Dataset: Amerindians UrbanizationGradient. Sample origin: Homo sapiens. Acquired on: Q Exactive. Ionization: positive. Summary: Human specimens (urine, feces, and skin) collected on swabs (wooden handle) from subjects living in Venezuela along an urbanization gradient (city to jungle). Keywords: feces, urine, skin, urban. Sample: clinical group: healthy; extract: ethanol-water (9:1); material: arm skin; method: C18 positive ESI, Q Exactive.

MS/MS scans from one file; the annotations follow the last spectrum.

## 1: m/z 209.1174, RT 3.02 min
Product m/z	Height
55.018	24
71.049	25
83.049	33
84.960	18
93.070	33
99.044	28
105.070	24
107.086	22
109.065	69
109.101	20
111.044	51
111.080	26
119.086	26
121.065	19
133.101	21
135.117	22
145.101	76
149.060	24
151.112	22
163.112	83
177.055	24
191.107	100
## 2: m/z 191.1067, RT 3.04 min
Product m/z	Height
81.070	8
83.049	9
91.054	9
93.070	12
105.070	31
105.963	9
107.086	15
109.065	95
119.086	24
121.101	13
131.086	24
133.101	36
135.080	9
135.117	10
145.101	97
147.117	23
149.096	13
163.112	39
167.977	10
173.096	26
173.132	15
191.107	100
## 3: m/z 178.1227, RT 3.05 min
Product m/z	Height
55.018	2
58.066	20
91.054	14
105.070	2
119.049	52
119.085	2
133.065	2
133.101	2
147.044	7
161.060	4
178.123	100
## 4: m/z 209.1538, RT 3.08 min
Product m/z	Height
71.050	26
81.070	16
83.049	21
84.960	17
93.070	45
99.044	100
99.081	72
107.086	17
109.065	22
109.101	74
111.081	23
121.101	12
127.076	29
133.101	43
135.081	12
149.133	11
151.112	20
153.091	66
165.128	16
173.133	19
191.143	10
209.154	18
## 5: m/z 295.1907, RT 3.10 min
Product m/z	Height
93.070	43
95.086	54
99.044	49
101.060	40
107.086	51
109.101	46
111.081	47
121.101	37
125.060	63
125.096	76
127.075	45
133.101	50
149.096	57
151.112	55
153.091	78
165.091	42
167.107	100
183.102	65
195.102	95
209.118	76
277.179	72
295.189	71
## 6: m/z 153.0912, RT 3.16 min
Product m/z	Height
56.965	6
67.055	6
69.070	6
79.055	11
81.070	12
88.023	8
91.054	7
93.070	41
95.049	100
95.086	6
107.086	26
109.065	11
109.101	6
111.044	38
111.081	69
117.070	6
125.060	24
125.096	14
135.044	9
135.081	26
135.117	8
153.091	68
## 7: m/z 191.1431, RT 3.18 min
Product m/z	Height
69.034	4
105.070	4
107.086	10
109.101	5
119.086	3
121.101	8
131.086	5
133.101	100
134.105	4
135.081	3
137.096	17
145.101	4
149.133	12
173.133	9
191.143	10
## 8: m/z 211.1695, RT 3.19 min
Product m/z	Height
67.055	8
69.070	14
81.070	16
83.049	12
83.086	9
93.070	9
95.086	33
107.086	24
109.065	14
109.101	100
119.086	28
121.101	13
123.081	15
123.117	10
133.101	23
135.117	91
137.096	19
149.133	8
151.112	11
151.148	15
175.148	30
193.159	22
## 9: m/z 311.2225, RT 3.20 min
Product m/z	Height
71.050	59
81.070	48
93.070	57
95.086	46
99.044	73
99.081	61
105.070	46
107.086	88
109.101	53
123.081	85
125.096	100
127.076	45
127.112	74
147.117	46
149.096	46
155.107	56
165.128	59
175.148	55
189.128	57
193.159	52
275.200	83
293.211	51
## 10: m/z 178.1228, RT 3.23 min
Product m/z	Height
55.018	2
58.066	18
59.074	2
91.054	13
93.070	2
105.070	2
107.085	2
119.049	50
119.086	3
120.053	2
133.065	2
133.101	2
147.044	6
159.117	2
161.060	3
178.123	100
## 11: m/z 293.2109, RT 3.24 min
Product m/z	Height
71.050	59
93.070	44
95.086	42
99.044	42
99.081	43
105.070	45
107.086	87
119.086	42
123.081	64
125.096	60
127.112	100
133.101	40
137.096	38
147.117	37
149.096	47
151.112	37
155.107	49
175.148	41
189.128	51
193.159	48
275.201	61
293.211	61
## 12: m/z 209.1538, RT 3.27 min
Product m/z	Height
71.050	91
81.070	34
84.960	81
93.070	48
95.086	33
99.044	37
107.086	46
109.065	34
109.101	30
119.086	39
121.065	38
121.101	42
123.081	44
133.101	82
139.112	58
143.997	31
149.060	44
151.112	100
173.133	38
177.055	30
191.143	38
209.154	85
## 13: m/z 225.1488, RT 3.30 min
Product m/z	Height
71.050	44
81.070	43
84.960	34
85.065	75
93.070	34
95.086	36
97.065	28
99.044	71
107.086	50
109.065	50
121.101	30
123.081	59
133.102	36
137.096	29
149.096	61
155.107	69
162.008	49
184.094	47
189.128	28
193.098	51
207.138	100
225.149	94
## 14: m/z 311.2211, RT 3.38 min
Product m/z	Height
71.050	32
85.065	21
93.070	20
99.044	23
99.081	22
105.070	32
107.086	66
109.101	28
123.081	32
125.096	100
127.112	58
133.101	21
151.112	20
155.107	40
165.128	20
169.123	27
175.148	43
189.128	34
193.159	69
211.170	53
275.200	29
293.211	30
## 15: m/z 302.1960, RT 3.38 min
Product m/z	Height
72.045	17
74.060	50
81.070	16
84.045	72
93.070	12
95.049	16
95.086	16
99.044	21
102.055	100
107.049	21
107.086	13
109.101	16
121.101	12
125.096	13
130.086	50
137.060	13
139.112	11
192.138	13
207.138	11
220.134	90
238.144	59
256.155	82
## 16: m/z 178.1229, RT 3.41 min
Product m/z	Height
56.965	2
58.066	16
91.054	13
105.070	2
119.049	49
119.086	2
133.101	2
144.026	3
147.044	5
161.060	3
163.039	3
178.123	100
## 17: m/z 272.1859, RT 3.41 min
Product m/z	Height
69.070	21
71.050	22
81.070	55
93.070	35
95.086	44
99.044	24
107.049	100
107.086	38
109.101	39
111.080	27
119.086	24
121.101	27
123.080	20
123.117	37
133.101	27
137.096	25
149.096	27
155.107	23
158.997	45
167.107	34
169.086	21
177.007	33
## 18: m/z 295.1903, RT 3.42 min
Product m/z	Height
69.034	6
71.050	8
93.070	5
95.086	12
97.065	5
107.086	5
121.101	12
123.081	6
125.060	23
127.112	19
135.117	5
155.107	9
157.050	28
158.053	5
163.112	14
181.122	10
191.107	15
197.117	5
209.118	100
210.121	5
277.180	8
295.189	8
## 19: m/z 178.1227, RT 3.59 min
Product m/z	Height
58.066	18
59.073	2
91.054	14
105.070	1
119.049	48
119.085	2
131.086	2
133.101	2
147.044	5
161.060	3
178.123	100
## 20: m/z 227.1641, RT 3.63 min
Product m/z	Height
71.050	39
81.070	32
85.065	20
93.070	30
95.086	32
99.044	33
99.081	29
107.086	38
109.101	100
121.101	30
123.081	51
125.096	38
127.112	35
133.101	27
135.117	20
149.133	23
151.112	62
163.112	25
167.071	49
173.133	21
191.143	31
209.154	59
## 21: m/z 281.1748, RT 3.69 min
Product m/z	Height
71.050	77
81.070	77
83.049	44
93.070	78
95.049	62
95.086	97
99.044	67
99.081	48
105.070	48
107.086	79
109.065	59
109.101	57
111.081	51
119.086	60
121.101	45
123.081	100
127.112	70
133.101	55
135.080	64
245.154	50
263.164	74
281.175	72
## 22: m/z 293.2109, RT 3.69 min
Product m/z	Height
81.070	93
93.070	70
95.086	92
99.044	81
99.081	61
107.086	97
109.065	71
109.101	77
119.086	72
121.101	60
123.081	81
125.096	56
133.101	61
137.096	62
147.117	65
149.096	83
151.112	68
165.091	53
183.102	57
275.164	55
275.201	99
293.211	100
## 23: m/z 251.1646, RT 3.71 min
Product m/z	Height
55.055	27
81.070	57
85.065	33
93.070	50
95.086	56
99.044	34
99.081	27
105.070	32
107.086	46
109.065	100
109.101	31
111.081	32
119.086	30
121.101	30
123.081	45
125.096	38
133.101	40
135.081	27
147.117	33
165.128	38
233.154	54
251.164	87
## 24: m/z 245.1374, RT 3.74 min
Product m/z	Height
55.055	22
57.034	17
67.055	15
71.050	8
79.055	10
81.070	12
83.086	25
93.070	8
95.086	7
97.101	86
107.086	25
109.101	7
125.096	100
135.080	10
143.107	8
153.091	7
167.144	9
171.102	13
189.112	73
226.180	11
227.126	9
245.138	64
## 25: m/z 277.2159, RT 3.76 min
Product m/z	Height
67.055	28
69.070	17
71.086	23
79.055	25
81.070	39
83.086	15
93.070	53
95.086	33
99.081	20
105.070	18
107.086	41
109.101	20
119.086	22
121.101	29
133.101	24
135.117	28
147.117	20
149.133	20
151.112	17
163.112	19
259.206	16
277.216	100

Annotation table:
1 (209.1174): Ion formula C12H17O3+; adduct and structure open.
Peaks: m/z 191.107 C12H15O2+ | m/z 163.112 C11H15O+ | m/z 151.112 C10H15O+ | m/z 149.060 C9H9O2+ | m/z 145.101 C11H13+ | m/z 135.117 C10H15+ | m/z 121.065 C8H9O+ | m/z 119.086 C9H11+ | m/z 111.080 C7H11O+ | m/z 111.044 C6H7O2+ | m/z 109.101 C8H13+ | m/z 109.065 C7H9O+ | m/z 107.086 C8H11+ | m/z 105.070 C8H9+ | m/z 99.044 C5H7O2+ | m/z 93.070 C7H9+ | m/z 83.049 C5H7O+ | m/z 71.049 C4H7O+ | m/z 55.018 C3H3O+
2 (191.1067): Ion formula C12H15O2+; adduct and structure open.
Peaks: m/z 191.107 C12H15O2+ (precursor) | m/z 173.096 C12H13O+ | m/z 163.112 C11H15O+ | m/z 149.096 C10H13O+ | m/z 147.117 C11H15+ | m/z 145.101 C11H13+ | m/z 135.117 C10H15+ | m/z 131.086 C10H11+ | m/z 119.086 C9H11+ | m/z 109.065 C7H9O+ | m/z 107.086 C8H11+ | m/z 105.070 C8H9+ | m/z 93.070 C7H9+ | m/z 91.054 C7H7+ | m/z 83.049 C5H7O+ | m/z 81.070 C6H9+
3 (178.1227): Ion formula C11H16NO+; adduct and structure open.
Peaks: m/z 178.123 C11H16NO+ (precursor) | m/z 119.049 C8H7O+ | m/z 105.070 C8H9+ | m/z 91.054 C7H7+ | m/z 58.066 C3H8N+
Candidates for C11H16NO [M]+, with the chance of each: (2-formylphenyl)methyl-trimethylazanium, C[N+](C)(C)Cc1ccccc1C=O (0.16) | trimethyl(phenacyl)azanium, C[N+](C)(C)CC(=O)c1ccccc1 (0.09) | (3-formylphenyl)methyl-trimethylazanium, C[N+](C)(C)Cc1cccc(C=O)c1 (0.06) | not listed (0.69)
4 (209.1538): Ion formula C13H21O2+; adduct and structure open.
Peaks: m/z 209.154 C13H21O2+ (precursor) | m/z 191.143 C13H19O+ | m/z 173.133 C13H17+ | m/z 165.128 C11H17O+ | m/z 153.091 C9H13O2+ | m/z 151.112 C10H15O+ | m/z 149.133 C11H17+ | m/z 127.076 C7H11O2+ | m/z 111.081 C7H11O+ | m/z 109.101 C8H13+ | m/z 109.065 C7H9O+ | m/z 107.086 C8H11+ | m/z 99.081 C6H11O+ | m/z 99.044 C5H7O2+ | m/z 93.070 C7H9+ | m/z 83.049 C5H7O+ | m/z 81.070 C6H9+ | m/z 71.050 C4H7O+
5 (295.1907): Ion formula C17H27O4+; adduct and structure open.
Peaks: m/z 295.189 C17H27O4+ (precursor) | m/z 277.179 C17H25O3+ | m/z 209.118 C12H17O3+ | m/z 195.102 C11H15O3+ | m/z 183.102 C10H15O3+ | m/z 167.107 C10H15O2+ | m/z 165.091 C10H13O2+ | m/z 153.091 C9H13O2+ | m/z 151.112 C10H15O+ | m/z 149.096 C10H13O+ | m/z 127.075 C7H11O2+ | m/z 125.060 C7H9O2+ | m/z 111.081 C7H11O+ | m/z 109.101 C8H13+ | m/z 107.086 C8H11+ | m/z 101.060 C5H9O2+ | m/z 99.044 C5H7O2+ | m/z 95.086 C7H11+ | m/z 93.070 C7H9+
6 (153.0912): Ion formula C9H13O2+; adduct and structure open.
Peaks: m/z 153.091 C9H13O2+ (precursor) | m/z 125.060 C7H9O2+ | m/z 117.070 C9H9+ | m/z 111.081 C7H11O+ | m/z 111.044 C6H7O2+ | m/z 109.101 C8H13+ | m/z 109.065 C7H9O+ | m/z 107.086 C8H11+ | m/z 95.086 C7H11+ | m/z 95.049 C6H7O+ | m/z 93.070 C7H9+ | m/z 91.054 C7H7+ | m/z 81.070 C6H9+ | m/z 79.055 C6H7+ | m/z 69.070 C5H9+ | m/z 67.055 C5H7+
7 (191.1431): Ion formula C13H19O+; adduct and structure open.
Peaks: m/z 191.143 C13H19O+ (precursor) | m/z 173.133 C13H17+ | m/z 149.133 C11H17+ | m/z 137.096 C9H13O+ | m/z 131.086 C10H11+ | m/z 109.101 C8H13+ | m/z 107.086 C8H11+ | m/z 105.070 C8H9+ | m/z 69.034 C4H5O+
Candidates, with the chance of each: CC1=CC(=O)CC(C)(C)C1C=CC(C)O as [M+H-H2O]+ (0.05) | 4-(2,6,6-Trimethylcyclohexa-1,3-dienyl)but-3-en-2-one, CC(=O)C=CC1=C(C)C=CCC1(C)C as [M+H]+ (0.05) | CC(=O)C=CC1C(C)=CCC(O)C1(C)C as [M+H-H2O]+ (0.04) | Megastigmatrienone, C=CC=CC1C(C)=CC(=O)CC1(C)C as [M+H]+ (0.03) | not listed (0.83)
8 (211.1695): Ion formula C13H23O2+; adduct and structure open.
Peaks: m/z 193.159 C13H21O+ | m/z 175.148 C13H19+ | m/z 151.148 C11H19+ | m/z 151.112 C10H15O+ | m/z 149.133 C11H17+ | m/z 137.096 C9H13O+ | m/z 135.117 C10H15+ | m/z 123.117 C9H15+ | m/z 109.101 C8H13+ | m/z 109.065 C7H9O+ | m/z 107.086 C8H11+ | m/z 95.086 C7H11+ | m/z 93.070 C7H9+ | m/z 83.086 C6H11+ | m/z 83.049 C5H7O+ | m/z 81.070 C6H9+ | m/z 69.070 C5H9+ | m/z 67.055 C5H7+
9 (311.2225): Ion formula C18H31O4+; adduct and structure open.
Peaks: m/z 293.211 C18H29O3+ | m/z 275.200 C18H27O2+ | m/z 193.159 C13H21O+ | m/z 175.148 C13H19+ | m/z 165.128 C11H17O+ | m/z 155.107 C9H15O2+ | m/z 149.096 C10H13O+ | m/z 147.117 C11H15+ | m/z 127.112 C8H15O+ | m/z 127.076 C7H11O2+ | m/z 109.101 C8H13+ | m/z 107.086 C8H11+ | m/z 105.070 C8H9+ | m/z 99.081 C6H11O+ | m/z 99.044 C5H7O2+ | m/z 95.086 C7H11+ | m/z 93.070 C7H9+ | m/z 81.070 C6H9+ | m/z 71.050 C4H7O+
10 (178.1228): Ion formula C11H16NO+; adduct and structure open.
Peaks: m/z 178.123 C11H16NO+ (precursor) | m/z 119.086 C9H11+ | m/z 119.049 C8H7O+ | m/z 91.054 C7H7+ | m/z 58.066 C3H8N+
Candidates for C11H16NO [M]+, with the chance of each: (2-formylphenyl)methyl-trimethylazanium, C[N+](C)(C)Cc1ccccc1C=O (0.16) | trimethyl(phenacyl)azanium, C[N+](C)(C)CC(=O)c1ccccc1 (0.09) | (3-formylphenyl)methyl-trimethylazanium, C[N+](C)(C)Cc1cccc(C=O)c1 (0.06) | not listed (0.69)
11 (293.2109): Ion formula C18H29O3+; adduct and structure open.
Peaks: m/z 293.211 C18H29O3+ (precursor) | m/z 275.201 C18H27O2+ | m/z 193.159 C13H21O+ | m/z 189.128 C13H17O+ | m/z 175.148 C13H19+ | m/z 155.107 C9H15O2+ | m/z 151.112 C10H15O+ | m/z 149.096 C10H13O+ | m/z 147.117 C11H15+ | m/z 137.096 C9H13O+ | m/z 127.112 C8H15O+ | m/z 119.086 C9H11+ | m/z 107.086 C8H11+ | m/z 105.070 C8H9+ | m/z 99.081 C6H11O+ | m/z 99.044 C5H7O2+ | m/z 95.086 C7H11+ | m/z 93.070 C7H9+ | m/z 71.050 C4H7O+
12 (209.1538): Ion formula C13H21O2+; adduct and structure open.
Peaks: m/z 209.154 C13H21O2+ (precursor) | m/z 191.143 C13H19O+ | m/z 173.133 C13H17+ | m/z 151.112 C10H15O+ | m/z 139.112 C9H15O+ | m/z 121.065 C8H9O+ | m/z 119.086 C9H11+ | m/z 109.101 C8H13+ | m/z 109.065 C7H9O+ | m/z 107.086 C8H11+ | m/z 99.044 C5H7O2+ | m/z 95.086 C7H11+ | m/z 93.070 C7H9+ | m/z 81.070 C6H9+ | m/z 71.050 C4H7O+
13 (225.1488): Ion formula C13H21O3+; adduct and structure open.
Peaks: m/z 225.149 C13H21O3+ (precursor) | m/z 207.138 C13H19O2+ | m/z 189.128 C13H17O+ | m/z 155.107 C9H15O2+ | m/z 149.096 C10H13O+ | m/z 137.096 C9H13O+ | m/z 109.065 C7H9O+ | m/z 107.086 C8H11+ | m/z 99.044 C5H7O2+ | m/z 97.065 C6H9O+ | m/z 95.086 C7H11+ | m/z 93.070 C7H9+ | m/z 85.065 C5H9O+ | m/z 81.070 C6H9+ | m/z 71.050 C4H7O+
14 (311.2211): Ion formula C18H31O4+; adduct and structure open.
Peaks: m/z 293.211 C18H29O3+ | m/z 275.200 C18H27O2+ | m/z 211.170 C13H23O2+ | m/z 193.159 C13H21O+ | m/z 175.148 C13H19+ | m/z 169.123 C10H17O2+ | m/z 165.128 C11H17O+ | m/z 155.107 C9H15O2+ | m/z 151.112 C10H15O+ | m/z 127.112 C8H15O+ | m/z 109.101 C8H13+ | m/z 107.086 C8H11+ | m/z 105.070 C8H9+ | m/z 99.081 C6H11O+ | m/z 99.044 C5H7O2+ | m/z 93.070 C7H9+ | m/z 85.065 C5H9O+ | m/z 71.050 C4H7O+
15 (302.1960): Ion formula C15H28NO5+; adduct and structure open.
Peaks: m/z 256.155 C13H22NO4+ | m/z 238.144 C13H20NO3+ | m/z 220.134 C13H18NO2+ | m/z 207.138 C13H19O2+ | m/z 192.138 C12H18NO+ | m/z 139.112 C9H15O+ | m/z 137.060 C8H9O2+ | m/z 130.086 C6H12NO2+ | m/z 109.101 C8H13+ | m/z 107.086 C8H11+ | m/z 107.049 C7H7O+ | m/z 102.055 C4H8NO2+ | m/z 99.044 C5H7O2+ | m/z 95.086 C7H11+ | m/z 95.049 C6H7O+ | m/z 93.070 C7H9+ | m/z 84.045 C4H6NO+ | m/z 81.070 C6H9+ | m/z 74.060 C3H8NO+ | m/z 72.045 C3H6NO+
16 (178.1229): Ion formula C11H16NO+; adduct and structure open.
Peaks: m/z 178.123 C11H16NO+ (precursor) | m/z 119.049 C8H7O+ | m/z 91.054 C7H7+ | m/z 58.066 C3H8N+
Candidates for C11H16NO [M]+, with the chance of each: (2-formylphenyl)methyl-trimethylazanium, C[N+](C)(C)Cc1ccccc1C=O (0.16) | trimethyl(phenacyl)azanium, C[N+](C)(C)CC(=O)c1ccccc1 (0.09) | (3-formylphenyl)methyl-trimethylazanium, C[N+](C)(C)Cc1cccc(C=O)c1 (0.06) | not listed (0.69)
17 (272.1859): Likely formula C14H22O4 ([M+NH4]+, ion C14H26NO4+).
Peaks: m/z 169.086 C9H13O3+ | m/z 167.107 C10H15O2+ | m/z 155.107 C9H15O2+ | m/z 149.096 C10H13O+ | m/z 137.096 C9H13O+ | m/z 123.117 C9H15+ | m/z 119.086 C9H11+ | m/z 111.080 C7H11O+ | m/z 109.101 C8H13+ | m/z 107.086 C8H11+ | m/z 107.049 C7H7O+ | m/z 99.044 C5H7O2+ | m/z 95.086 C7H11+ | m/z 93.070 C7H9+ | m/z 81.070 C6H9+ | m/z 71.050 C4H7O+ | m/z 69.070 C5H9+
18 (295.1903): Ion formula C17H27O4+; adduct and structure open.
Peaks: m/z 295.189 C17H27O4+ (precursor) | m/z 277.180 C17H25O3+ | m/z 209.118 C12H17O3+ | m/z 197.117 C11H17O3+ | m/z 191.107 C12H15O2+ | m/z 181.122 C11H17O2+ | m/z 163.112 C11H15O+ | m/z 157.050 C7H9O4+ | m/z 155.107 C9H15O2+ | m/z 135.117 C10H15+ | m/z 127.112 C8H15O+ | m/z 125.060 C7H9O2+ | m/z 107.086 C8H11+ | m/z 97.065 C6H9O+ | m/z 95.086 C7H11+ | m/z 93.070 C7H9+ | m/z 71.050 C4H7O+ | m/z 69.034 C4H5O+
19 (178.1227): Ion formula C11H16NO+; adduct and structure open.
Peaks: m/z 178.123 C11H16NO+ (precursor) | m/z 119.049 C8H7O+ | m/z 91.054 C7H7+ | m/z 58.066 C3H8N+
Candidates for C11H16NO [M]+, with the chance of each: (2-formylphenyl)methyl-trimethylazanium, C[N+](C)(C)Cc1ccccc1C=O (0.16) | trimethyl(phenacyl)azanium, C[N+](C)(C)CC(=O)c1ccccc1 (0.09) | (3-formylphenyl)methyl-trimethylazanium, C[N+](C)(C)Cc1cccc(C=O)c1 (0.06) | not listed (0.69)
20 (227.1641): Ion formula C13H23O3+; adduct and structure open.
Peaks: m/z 209.154 C13H21O2+ | m/z 191.143 C13H19O+ | m/z 173.133 C13H17+ | m/z 163.112 C11H15O+ | m/z 151.112 C10H15O+ | m/z 149.133 C11H17+ | m/z 135.117 C10H15+ | m/z 127.112 C8H15O+ | m/z 109.101 C8H13+ | m/z 107.086 C8H11+ | m/z 99.081 C6H11O+ | m/z 99.044 C5H7O2+ | m/z 95.086 C7H11+ | m/z 93.070 C7H9+ | m/z 85.065 C5H9O+ | m/z 81.070 C6H9+ | m/z 71.050 C4H7O+
21 (281.1748): Ion formula C16H25O4+; adduct and structure open.
Peaks: m/z 281.175 C16H25O4+ (precursor) | m/z 263.164 C16H23O3+ | m/z 245.154 C16H21O2+ | m/z 127.112 C8H15O+ | m/z 119.086 C9H11+ | m/z 111.081 C7H11O+ | m/z 109.101 C8H13+ | m/z 109.065 C7H9O+ | m/z 107.086 C8H11+ | m/z 105.070 C8H9+ | m/z 99.081 C6H11O+ | m/z 99.044 C5H7O2+ | m/z 95.086 C7H11+ | m/z 95.049 C6H7O+ | m/z 93.070 C7H9+ | m/z 83.049 C5H7O+ | m/z 81.070 C6H9+ | m/z 71.050 C4H7O+
22 (293.2109): Ion formula C18H29O3+; adduct and structure open. Class: Fatty Acyls.
Peaks: m/z 293.211 C18H29O3+ (precursor) | m/z 275.201 C18H27O2+ | m/z 183.102 C10H15O3+ | m/z 165.091 C10H13O2+ | m/z 151.112 C10H15O+ | m/z 149.096 C10H13O+ | m/z 147.117 C11H15+ | m/z 137.096 C9H13O+ | m/z 119.086 C9H11+ | m/z 109.101 C8H13+ | m/z 109.065 C7H9O+ | m/z 107.086 C8H11+ | m/z 99.081 C6H11O+ | m/z 99.044 C5H7O2+ | m/z 95.086 C7H11+ | m/z 93.070 C7H9+ | m/z 81.070 C6H9+
23 (251.1646): Ion formula C15H23O3+; adduct and structure open.
Peaks: m/z 251.164 C15H23O3+ (precursor) | m/z 233.154 C15H21O2+ | m/z 165.128 C11H17O+ | m/z 147.117 C11H15+ | m/z 119.086 C9H11+ | m/z 111.081 C7H11O+ | m/z 109.101 C8H13+ | m/z 109.065 C7H9O+ | m/z 107.086 C8H11+ | m/z 105.070 C8H9+ | m/z 99.081 C6H11O+ | m/z 99.044 C5H7O2+ | m/z 95.086 C7H11+ | m/z 93.070 C7H9+ | m/z 85.065 C5H9O+ | m/z 81.070 C6H9+ | m/z 55.055 C4H7+
24 (245.1374): Ion formula C12H21O5+; adduct and structure open.
Peaks: m/z 245.138 C12H21O5+ (precursor) | m/z 189.112 C9H17O4+ | m/z 171.102 C9H15O3+ | m/z 167.144 C11H19O+ | m/z 153.091 C9H13O2+ | m/z 143.107 C8H15O2+ | m/z 109.101 C8H13+ | m/z 107.086 C8H11+ | m/z 97.101 C7H13+ | m/z 95.086 C7H11+ | m/z 93.070 C7H9+ | m/z 83.086 C6H11+ | m/z 81.070 C6H9+ | m/z 79.055 C6H7+ | m/z 71.050 C4H7O+ | m/z 67.055 C5H7+ | m/z 57.034 C3H5O+ | m/z 55.055 C4H7+
25 (277.2159): Ion formula C18H29O2+; adduct and structure open.
Peaks: m/z 277.216 C18H29O2+ (precursor) | m/z 259.206 C18H27O+ | m/z 163.112 C11H15O+ | m/z 151.112 C10H15O+ | m/z 149.133 C11H17+ | m/z 147.117 C11H15+ | m/z 135.117 C10H15+ | m/z 119.086 C9H11+ | m/z 109.101 C8H13+ | m/z 107.086 C8H11+ | m/z 105.070 C8H9+ | m/z 99.081 C6H11O+ | m/z 95.086 C7H11+ | m/z 93.070 C7H9+ | m/z 83.086 C6H11+ | m/z 81.070 C6H9+ | m/z 79.055 C6H7+ | m/z 71.086 C5H11+ | m/z 69.070 C5H9+ | m/z 67.055 C5H7+
